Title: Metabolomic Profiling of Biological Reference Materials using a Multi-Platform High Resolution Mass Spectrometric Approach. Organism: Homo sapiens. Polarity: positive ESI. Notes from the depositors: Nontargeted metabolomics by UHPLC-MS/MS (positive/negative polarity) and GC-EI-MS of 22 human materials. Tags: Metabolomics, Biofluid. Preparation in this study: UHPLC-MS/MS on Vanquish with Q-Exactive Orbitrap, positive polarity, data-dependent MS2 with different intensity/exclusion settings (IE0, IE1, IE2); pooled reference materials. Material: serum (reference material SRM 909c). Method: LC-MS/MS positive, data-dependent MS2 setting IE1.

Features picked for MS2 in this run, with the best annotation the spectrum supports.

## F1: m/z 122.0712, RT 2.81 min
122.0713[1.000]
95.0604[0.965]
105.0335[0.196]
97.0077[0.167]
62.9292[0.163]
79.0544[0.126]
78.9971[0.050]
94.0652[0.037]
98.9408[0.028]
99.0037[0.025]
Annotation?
Composition C6H8N3+; not identified further. Estimated probability 1.00.
Peaks:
95.0604 C5H7N2+ (loss of HCN)
122.0713 C6H8N3+ precursor

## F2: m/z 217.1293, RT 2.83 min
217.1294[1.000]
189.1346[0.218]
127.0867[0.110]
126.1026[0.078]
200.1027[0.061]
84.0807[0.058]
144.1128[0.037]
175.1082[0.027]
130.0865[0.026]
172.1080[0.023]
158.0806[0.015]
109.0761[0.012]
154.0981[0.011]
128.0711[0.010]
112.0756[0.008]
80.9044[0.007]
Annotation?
Likely formula C8H16N4O3 ([M+H]+, ion C8H17N4O3+). Class: Carboxylic acids and derivatives. Estimated probability 0.98.
Structure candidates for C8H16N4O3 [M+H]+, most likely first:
6-(diaminomethylideneamino)-2-formamidohexanoic acid, N=C(N)NCCCCC(NC=O)C(=O)O (in silico) (21%)
none of these (79%)
Peaks:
84.0807 C5H10N+
109.0761 C6H9N2+
126.1026 C6H12N3+ (loss of C2H5NO3)
127.0867 C6H11N2O+ (loss of C2H6N2O2)
128.0711 C6H10NO2+ (loss of C2H7N3O)
130.0865 C6H12NO2+ (loss of C2H5N3O)
144.1128 C6H14N3O+ (loss of C2H3NO2)
154.0981 C7H12N3O+ (loss of CH5NO2)
158.0806 C7H12NO3+ (loss of CH5N3)
172.1080 C7H14N3O2+ (loss of CH3NO)
175.1082 C7H15N2O3+ (loss of CH2N2)
189.1346 C7H17N4O2+ (loss of CO)
200.1027 C8H14N3O3+ (loss of NH3)
217.1294 C8H17N4O3+ precursor

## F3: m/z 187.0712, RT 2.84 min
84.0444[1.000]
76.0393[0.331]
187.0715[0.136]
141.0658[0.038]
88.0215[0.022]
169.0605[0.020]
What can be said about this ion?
Composition C7H11N2O4+; not identified further. Class: Carboxylic acids and derivatives. Estimated probability 1.00.
Structure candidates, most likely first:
NC(CCC(=O)O)C(=O)NCC(=O)O as [M+H-H2O]+ (28%)
Pyroglutamylglycine, O=C(O)CNC(=O)C1CCC(O)=N1 as [M+H]+ (19%)
none of these (53%)
Peaks:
76.0393 C2H6NO2+
84.0444 C4H6NO+
187.0715 C7H11N2O4+ precursor

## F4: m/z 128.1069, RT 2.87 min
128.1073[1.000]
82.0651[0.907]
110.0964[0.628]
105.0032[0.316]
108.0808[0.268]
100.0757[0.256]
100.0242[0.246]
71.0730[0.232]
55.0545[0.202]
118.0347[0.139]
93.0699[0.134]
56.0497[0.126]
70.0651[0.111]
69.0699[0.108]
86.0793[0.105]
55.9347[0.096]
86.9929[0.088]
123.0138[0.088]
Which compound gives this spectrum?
Composition C7H14NO+; not identified further. Estimated probability 0.99.
Structure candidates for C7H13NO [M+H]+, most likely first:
3-imino-5-methylhexan-2-one, CC(=O)C(=N)CC(C)C (11%)
1-(pyrrolidin-1-yl)propan-2-one, CC(=O)CN1CCCC1 (3%)
none of these (86%)
Peaks:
55.0545 C4H7+ (loss of C3H7NO)
56.0497 C3H6N+ (loss of C4H8O)
69.0699 C5H9+ (loss of C2H5NO)
70.0651 C4H8N+ (loss of C3H6O)
82.0651 C5H8N+ (loss of C2H6O)
93.0699 C7H9+ (loss of H2O + NH3)
100.0757 C5H10NO+ (loss of C2H4)
110.0964 C7H12N+ (loss of H2O)
128.1073 C7H14NO+ precursor

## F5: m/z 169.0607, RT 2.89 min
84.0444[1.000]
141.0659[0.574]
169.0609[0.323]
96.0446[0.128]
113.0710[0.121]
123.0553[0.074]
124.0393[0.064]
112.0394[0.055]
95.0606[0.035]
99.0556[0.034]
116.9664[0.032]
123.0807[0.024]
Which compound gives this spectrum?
Likely formula C7H8N2O3 ([M+H]+, ion C7H9N2O3+). Estimated probability 0.71.
Structure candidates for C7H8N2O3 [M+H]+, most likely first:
3,7,8,8a-tetrahydro-2H-pyrrolo[1,2-a]pyrazine-1,4,6-trione, O=C1NCC(=O)N2C(=O)CCC12 (13%)
4,7,8,8a-tetrahydropyrrolo[1,2-a]pyrazine-1,3,6-trione, O=C1CN2C(=O)CCC2C(=O)N1 (8%)
none of these (79%)
Peaks:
84.0444 C4H6NO+ (loss of C3H3NO2)
96.0446 C5H6NO+ (loss of C2H3NO2)
112.0394 C5H6NO2+ (loss of C2H3NO)
113.0710 C5H9N2O+ (loss of C2O2)
123.0553 C6H7N2O+ (loss of CH2O2)
124.0393 C6H6NO2+ (loss of CH3NO)
141.0659 C6H9N2O2+ (loss of CO)
169.0609 C7H9N2O3+ precursor

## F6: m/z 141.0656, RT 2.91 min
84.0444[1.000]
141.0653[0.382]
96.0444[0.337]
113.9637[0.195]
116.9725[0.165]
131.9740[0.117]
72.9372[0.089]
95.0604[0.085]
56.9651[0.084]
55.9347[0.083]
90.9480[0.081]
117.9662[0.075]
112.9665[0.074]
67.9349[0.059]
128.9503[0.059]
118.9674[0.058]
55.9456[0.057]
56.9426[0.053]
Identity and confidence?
Composition C6H9N2O2+; not identified further. Estimated probability 0.99.
Peaks:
84.0444 C4H6NO+ (loss of C2H3NO)
95.0604 C5H7N2+ (loss of CH2O2)
96.0444 C5H6NO+ (loss of CH3NO)
141.0653 C6H9N2O2+ precursor

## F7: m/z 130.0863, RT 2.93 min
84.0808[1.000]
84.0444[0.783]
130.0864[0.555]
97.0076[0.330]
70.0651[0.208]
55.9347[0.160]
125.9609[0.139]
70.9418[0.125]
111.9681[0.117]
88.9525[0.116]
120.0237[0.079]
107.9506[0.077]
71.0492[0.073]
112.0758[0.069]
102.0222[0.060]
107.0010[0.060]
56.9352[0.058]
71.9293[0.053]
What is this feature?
Composition C6H12NO2+; not identified further. Class: Carboxylic acids and derivatives. Estimated probability 1.00.
Peaks:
70.0651 C4H8N+ (loss of C2H4O2)
71.0492 C4H7O+ (loss of C2H5NO)
84.0444 C4H6NO+ (loss of C2H6O)
84.0808 C5H10N+ (loss of CH2O2)
112.0758 C6H10NO+ (loss of H2O)
130.0864 C6H12NO2+ precursor

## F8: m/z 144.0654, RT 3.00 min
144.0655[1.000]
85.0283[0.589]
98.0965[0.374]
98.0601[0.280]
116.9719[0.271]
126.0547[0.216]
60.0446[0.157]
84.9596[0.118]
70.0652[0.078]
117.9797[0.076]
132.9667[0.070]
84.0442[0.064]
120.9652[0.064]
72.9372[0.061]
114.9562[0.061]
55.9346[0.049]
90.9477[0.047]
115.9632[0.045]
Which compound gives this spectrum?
Composition C6H10NO3+; not identified further. Estimated probability 0.98.
Peaks:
60.0446 C2H6NO+ (loss of C4H4O2)
70.0652 C4H8N+ (loss of C2H2O3)
84.0442 C4H6NO+ (loss of C2H4O2)
85.0283 C4H5O2+ (loss of C2H5NO)
98.0601 C5H8NO+ (loss of CH2O2)
126.0547 C6H8NO2+ (loss of H2O)
144.0655 C6H10NO3+ precursor

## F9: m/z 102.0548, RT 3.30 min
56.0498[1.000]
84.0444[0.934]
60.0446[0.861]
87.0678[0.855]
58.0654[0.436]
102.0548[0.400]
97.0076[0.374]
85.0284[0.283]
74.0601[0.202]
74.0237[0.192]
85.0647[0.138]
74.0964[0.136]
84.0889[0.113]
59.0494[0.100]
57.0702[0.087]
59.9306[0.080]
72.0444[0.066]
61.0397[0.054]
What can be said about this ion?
Composition C4H8NO2+; not identified further. Estimated probability 1.00.
Peaks:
56.0498 C3H6N+ (loss of CH2O2)
58.0654 C3H8N+ (loss of CO2)
59.0494 C3H7O+ (loss of HNCO)
60.0446 C2H6NO+ (loss of C2H2O)
72.0444 C3H6NO+ (loss of CH2O)
74.0237 C2H4NO2+ (loss of C2H4)
74.0601 C3H8NO+ (loss of CO)
84.0444 C4H6NO+ (loss of H2O)
85.0284 C4H5O2+ (loss of NH3)
102.0548 C4H8NO2+ precursor

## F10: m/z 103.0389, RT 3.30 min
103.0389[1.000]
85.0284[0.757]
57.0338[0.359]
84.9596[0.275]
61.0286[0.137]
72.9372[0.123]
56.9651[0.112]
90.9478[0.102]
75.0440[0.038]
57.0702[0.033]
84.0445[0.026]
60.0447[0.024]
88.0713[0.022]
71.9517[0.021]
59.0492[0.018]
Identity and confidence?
Likely formula C4H6O3 ([M+H]+, ion C4H7O3+). Estimated probability 0.98.
Structure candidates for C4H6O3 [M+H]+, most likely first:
Acetoacetic acid, CC(=O)CC(=O)O (4%)
O=C1CC(O)CO1 (4%)
3,4-dihydroxybut-3-en-2-one, CC(=O)C(O)=CO (4%)
none of these (88%)
Peaks:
57.0338 C3H5O+ (loss of CH2O2)
61.0286 C2H5O2+ (loss of C2H2O)
75.0440 C3H7O2+ (loss of CO)
85.0284 C4H5O2+ (loss of H2O)
103.0389 C4H7O3+ precursor

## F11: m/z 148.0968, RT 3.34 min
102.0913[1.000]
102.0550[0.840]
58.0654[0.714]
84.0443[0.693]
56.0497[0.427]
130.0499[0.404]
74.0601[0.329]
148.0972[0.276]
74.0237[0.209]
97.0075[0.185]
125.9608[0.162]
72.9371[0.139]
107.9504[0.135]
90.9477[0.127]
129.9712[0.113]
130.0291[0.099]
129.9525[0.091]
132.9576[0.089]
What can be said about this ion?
Composition C6H14NO3+; not identified further. Class: Carboxylic acids and derivatives. Estimated probability 1.00.
Peaks:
56.0497 C3H6N+ (loss of C3H8O3)
58.0654 C3H8N+ (loss of C3H6O3)
74.0237 C2H4NO2+ (loss of C4H10O)
74.0601 C3H8NO+ (loss of C3H6O2)
84.0443 C4H6NO+ (loss of C2H8O2)
102.0550 C4H8NO2+ (loss of C2H6O)
102.0913 C5H12NO+ (loss of CH2O2)
148.0972 C6H14NO3+ precursor

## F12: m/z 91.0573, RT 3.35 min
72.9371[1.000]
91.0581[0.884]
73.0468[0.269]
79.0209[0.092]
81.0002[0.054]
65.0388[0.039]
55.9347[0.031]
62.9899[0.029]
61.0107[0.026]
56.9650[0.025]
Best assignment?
No confident match or formula.

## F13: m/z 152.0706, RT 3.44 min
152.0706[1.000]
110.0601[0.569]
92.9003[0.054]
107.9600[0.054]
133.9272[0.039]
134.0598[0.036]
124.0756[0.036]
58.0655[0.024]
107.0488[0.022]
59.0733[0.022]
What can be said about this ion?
Composition C8H10NO2+; not identified further. Estimated probability 1.00.
Peaks:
110.0601 C6H8NO+ (loss of C2H2O)
124.0756 C7H10NO+ (loss of CO)
134.0598 C8H8NO+ (loss of H2O)
152.0706 C8H10NO2+ precursor

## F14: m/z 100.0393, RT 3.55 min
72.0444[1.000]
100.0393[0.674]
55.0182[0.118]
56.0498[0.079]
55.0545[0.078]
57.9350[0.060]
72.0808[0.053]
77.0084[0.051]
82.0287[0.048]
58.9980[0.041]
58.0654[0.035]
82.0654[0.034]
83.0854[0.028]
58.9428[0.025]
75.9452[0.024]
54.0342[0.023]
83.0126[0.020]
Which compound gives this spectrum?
Likely formula C4H5NO2 ([M+H]+, ion C4H6NO2+). Estimated probability 0.96.
Structure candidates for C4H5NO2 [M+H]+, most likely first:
Succinimide, O=C1CCC(=O)N1 (36%)
5-iminooxolan-2-one, N=C1CCC(=O)O1 (12%)
none of these (52%)
Peaks:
55.0182 C3H3O+ (loss of CH3NO)
56.0498 C3H6N+ (loss of CO2)
72.0444 C3H6NO+ (loss of CO)
82.0287 C4H4NO+ (loss of H2O)
100.0393 C4H6NO2+ precursor

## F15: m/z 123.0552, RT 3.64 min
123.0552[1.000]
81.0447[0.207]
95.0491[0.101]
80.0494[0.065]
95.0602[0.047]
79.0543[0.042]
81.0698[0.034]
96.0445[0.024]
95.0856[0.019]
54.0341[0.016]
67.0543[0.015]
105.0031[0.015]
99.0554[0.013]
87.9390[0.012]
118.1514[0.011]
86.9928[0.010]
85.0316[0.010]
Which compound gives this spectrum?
Composition C6H7N2O+; not identified further. Estimated probability 1.00.
Structure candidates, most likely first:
imidazole propionate, O=C(O)CCc1c[nH]cn1 as [M+H-H2O]+ (30%)
2-Acetylpyrazine, CC(=O)c1cnccn1 as [M+H]+ (5%)
none of these (65%)
Peaks:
54.0341 C3H4N+ (loss of C3H3NO)
67.0543 C5H7+ (loss of CN2O)
80.0494 C5H6N+ (loss of HNCO)
81.0447 C4H5N2+ (loss of C2H2O)
95.0602 C5H7N2+ (loss of CO)
96.0445 C5H6NO+ (loss of HCN)
123.0552 C6H7N2O+ precursor

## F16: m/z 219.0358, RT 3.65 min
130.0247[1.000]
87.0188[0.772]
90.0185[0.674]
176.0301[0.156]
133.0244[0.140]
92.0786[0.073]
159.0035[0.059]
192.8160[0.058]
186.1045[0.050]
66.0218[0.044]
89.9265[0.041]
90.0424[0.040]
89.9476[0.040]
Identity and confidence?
Likely formula C5H6N4O6 ([M+H]+, ion C5H7N4O6+). Class: Carboxylic acids and derivatives. Estimated probability 0.83.
Structure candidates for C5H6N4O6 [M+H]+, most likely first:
NC(=O)NC(=O)NC(=O)NC(=O)C(=O)O (in silico) (14%)
none of these (86%)
Peaks:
87.0188 C2H3N2O2+
90.0185 C2H4NO3+
130.0247 C3H4N3O3+ (loss of C2H3NO3)
133.0244 C3H5N2O4+ (loss of C2H2N2O2)
159.0035 C4H3N2O5+ (loss of CH4N2O)
176.0301 C4H6N3O5+ (loss of HNCO)

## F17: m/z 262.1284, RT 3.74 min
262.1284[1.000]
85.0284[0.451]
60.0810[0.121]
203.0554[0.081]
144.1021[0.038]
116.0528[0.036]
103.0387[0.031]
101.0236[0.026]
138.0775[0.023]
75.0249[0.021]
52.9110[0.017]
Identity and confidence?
C11H19NO6, seen as [M+H]+: CAR 4:1;O2. Only the carbons, unsaturation and extra oxygens of the chain are known. (acylcarnitine).
Peaks:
60.0810 C3H10N+
85.0284 C4H5O2+
101.0236 C4H5O3+
103.0387 C4H7O3+
144.1021 C7H14NO2+
203.0554 C8H11O6+ (loss of C3H9N)
262.1284 C11H20NO6+ precursor

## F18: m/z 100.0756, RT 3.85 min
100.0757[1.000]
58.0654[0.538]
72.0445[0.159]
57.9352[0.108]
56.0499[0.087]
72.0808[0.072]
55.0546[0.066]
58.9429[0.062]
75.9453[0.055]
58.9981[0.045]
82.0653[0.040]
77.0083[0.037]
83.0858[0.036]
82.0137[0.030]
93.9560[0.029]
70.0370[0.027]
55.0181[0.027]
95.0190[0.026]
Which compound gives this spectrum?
Composition C5H10NO+; not identified further. Estimated probability 1.00.
Peaks:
55.0181 C3H3O+ (loss of C2H7N)
55.0546 C4H7+ (loss of CH3NO)
56.0499 C3H6N+ (loss of C2H4O)
58.0654 C3H8N+ (loss of C2H2O)
72.0445 C3H6NO+ (loss of C2H4)
72.0808 C4H10N+ (loss of CO)
82.0653 C5H8N+ (loss of H2O)
100.0757 C5H10NO+ precursor

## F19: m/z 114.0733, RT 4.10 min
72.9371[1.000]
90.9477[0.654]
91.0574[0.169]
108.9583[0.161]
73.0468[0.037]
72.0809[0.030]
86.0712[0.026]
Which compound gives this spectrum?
Unknown.

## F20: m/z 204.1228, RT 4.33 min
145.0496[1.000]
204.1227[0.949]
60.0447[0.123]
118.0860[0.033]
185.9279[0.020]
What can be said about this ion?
Composition C9H18NO4+; not identified further. Estimated probability 0.98.
Peaks:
60.0447 C2H6NO+
145.0496 C6H9O4+ (loss of C3H9N)
204.1227 C9H18NO4+ precursor

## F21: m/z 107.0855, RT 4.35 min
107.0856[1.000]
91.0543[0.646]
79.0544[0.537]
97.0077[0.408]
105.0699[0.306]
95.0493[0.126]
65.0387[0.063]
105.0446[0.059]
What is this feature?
Composition C8H11+; not identified further. Estimated probability 1.00.
Structure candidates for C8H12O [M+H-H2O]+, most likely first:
2,5-dimethylcyclohexa-2,4-dien-1-ol, CC1=CC=C(C)C(O)C1 (7%)
1,5-dimethylcyclohexa-2,4-dien-1-ol, CC1=CC=CC(C)(O)C1 (6%)
1,4-dimethylcyclohexa-2,4-dien-1-ol, CC1=CCC(C)(O)C=C1 (5%)
none of these (82%)
Peaks:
65.0387 C5H5+ (loss of C3H6)
79.0544 C6H7+ (loss of C2H4)
91.0543 C7H7+ (loss of CH4)
107.0856 C8H11+ precursor

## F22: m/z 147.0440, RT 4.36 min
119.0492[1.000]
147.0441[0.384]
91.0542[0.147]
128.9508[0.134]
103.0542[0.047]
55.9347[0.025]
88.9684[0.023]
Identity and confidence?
Composition C9H7O2+; not identified further. Estimated probability 1.00.
Peaks:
91.0542 C7H7+ (loss of C2O2)
103.0542 C8H7+ (loss of CO2)
119.0492 C8H7O+ (loss of CO)
147.0441 C9H7O2+ precursor

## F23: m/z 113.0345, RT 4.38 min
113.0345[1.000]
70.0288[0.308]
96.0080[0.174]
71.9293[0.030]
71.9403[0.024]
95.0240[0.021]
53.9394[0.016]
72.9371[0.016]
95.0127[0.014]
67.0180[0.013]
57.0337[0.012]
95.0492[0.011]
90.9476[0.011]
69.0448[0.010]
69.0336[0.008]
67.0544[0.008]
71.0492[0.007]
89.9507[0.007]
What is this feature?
[M+H]+ of Uracil (C4H4N2O2); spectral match. O=c1cc[nH]c(=O)[nH]1. Belongs to Diazines.
Peaks:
69.0448 C3H5N2+ (loss of CO2)
70.0288 C3H4NO+ (loss of HNCO)
95.0240 C4H3N2O+ (loss of H2O)
96.0080 C4H2NO2+ (loss of NH3)
113.0345 C4H5N2O2+ precursor

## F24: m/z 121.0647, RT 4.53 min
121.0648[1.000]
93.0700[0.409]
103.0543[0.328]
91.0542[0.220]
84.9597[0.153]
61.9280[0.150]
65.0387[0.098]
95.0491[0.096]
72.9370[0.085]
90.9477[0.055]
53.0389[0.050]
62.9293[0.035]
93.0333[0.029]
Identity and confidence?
Composition C8H9O+; not identified further. Class: Phenols. Estimated probability 1.00.
Peaks:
53.0389 C4H5+ (loss of C4H4O)
65.0387 C5H5+ (loss of C3H4O)
91.0542 C7H7+ (loss of CH2O)
93.0333 C6H5O+ (loss of C2H4)
93.0700 C7H9+ (loss of CO)
95.0491 C6H7O+ (loss of C2H2)
103.0543 C8H7+ (loss of H2O)
121.0648 C8H9O+ precursor

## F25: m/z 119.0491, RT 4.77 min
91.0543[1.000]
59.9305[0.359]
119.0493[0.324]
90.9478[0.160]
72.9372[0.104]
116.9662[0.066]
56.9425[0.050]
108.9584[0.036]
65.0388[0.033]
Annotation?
Composition C8H7O+; not identified further. Estimated probability 1.00.
Structure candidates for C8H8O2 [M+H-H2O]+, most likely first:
Phenylacetic acid, O=C(O)Cc1ccccc1 (30%)
none of these (70%)
Peaks:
91.0543 C7H7+ (loss of CO)
119.0493 C8H7O+ precursor

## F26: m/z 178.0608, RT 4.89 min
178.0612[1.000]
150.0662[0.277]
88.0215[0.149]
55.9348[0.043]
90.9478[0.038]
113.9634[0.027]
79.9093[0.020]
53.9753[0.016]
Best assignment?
Composition C8H8N3O2+; not identified further. Estimated probability 0.99.
Peaks:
150.0662 C7H8N3O+ (loss of CO)
178.0612 C8H8N3O2+ precursor

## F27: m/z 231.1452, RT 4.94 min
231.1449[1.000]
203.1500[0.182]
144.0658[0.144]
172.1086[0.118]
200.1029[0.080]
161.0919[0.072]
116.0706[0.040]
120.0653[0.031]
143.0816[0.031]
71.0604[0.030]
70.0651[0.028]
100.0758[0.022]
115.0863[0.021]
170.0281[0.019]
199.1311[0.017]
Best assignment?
Likely formula C9H18N4O3 ([M+H]+, ion C9H19N4O3+). Class: Carboxylic acids and derivatives. Estimated probability 0.91.
Structure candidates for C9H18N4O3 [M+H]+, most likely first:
CN=C(NC)NCCCC(NC=O)C(=O)O (in silico) (16%)
none of these (84%)
Peaks:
70.0651 C4H8N+
71.0604 C3H7N2+
100.0758 C5H10NO+
115.0863 C5H11N2O+
116.0706 C5H10NO2+
120.0653 C4H10NO3+
143.0816 C6H11N2O2+ (loss of C3H8N2O)
144.0658 C6H10NO3+ (loss of C3H9N3)
161.0919 C6H13N2O3+ (loss of C3H6N2)
172.1086 C7H14N3O2+ (loss of C2H5NO)
200.1029 C8H14N3O3+ (loss of CH5N)
203.1500 C8H19N4O2+ (loss of CO)
231.1449 C9H19N4O3+ precursor

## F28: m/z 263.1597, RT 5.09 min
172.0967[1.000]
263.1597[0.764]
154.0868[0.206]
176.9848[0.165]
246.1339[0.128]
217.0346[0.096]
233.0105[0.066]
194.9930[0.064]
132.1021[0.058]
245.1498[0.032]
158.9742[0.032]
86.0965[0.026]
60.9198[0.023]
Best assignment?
Composition C11H23N2O5+; not identified further. Estimated probability 0.97.
Structure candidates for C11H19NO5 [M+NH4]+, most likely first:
2-(4-carboxybutanoylamino)-4-methylpentanoic acid, CC(C)CC(NC(=O)CCCC(=O)O)C(=O)O (13%)
2-(4-carboxybutanoylamino)-3-methylpentanoic acid, CCC(C)C(NC(=O)CCCC(=O)O)C(=O)O (6%)
none of these (81%)
Peaks:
132.1021 C6H14NO2+
154.0868 C8H12NO2+
172.0967 C8H14NO3+ (loss of C3H9NO2)
246.1339 C11H20NO5+ (loss of NH3)
263.1597 C11H23N2O5+ precursor

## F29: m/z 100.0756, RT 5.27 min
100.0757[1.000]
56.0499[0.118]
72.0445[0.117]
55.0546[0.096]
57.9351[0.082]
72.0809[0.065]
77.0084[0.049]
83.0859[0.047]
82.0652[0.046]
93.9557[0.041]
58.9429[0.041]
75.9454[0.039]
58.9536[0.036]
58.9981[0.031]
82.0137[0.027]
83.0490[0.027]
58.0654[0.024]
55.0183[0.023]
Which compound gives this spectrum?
Composition C5H10NO+; not identified further. Estimated probability 1.00.
Peaks:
55.0183 C3H3O+ (loss of C2H7N)
55.0546 C4H7+ (loss of CH3NO)
56.0499 C3H6N+ (loss of C2H4O)
58.0654 C3H8N+ (loss of C2H2O)
72.0445 C3H6NO+ (loss of C2H4)
72.0809 C4H10N+ (loss of CO)
82.0652 C5H8N+ (loss of H2O)
83.0490 C5H7O+ (loss of NH3)
100.0757 C5H10NO+ precursor
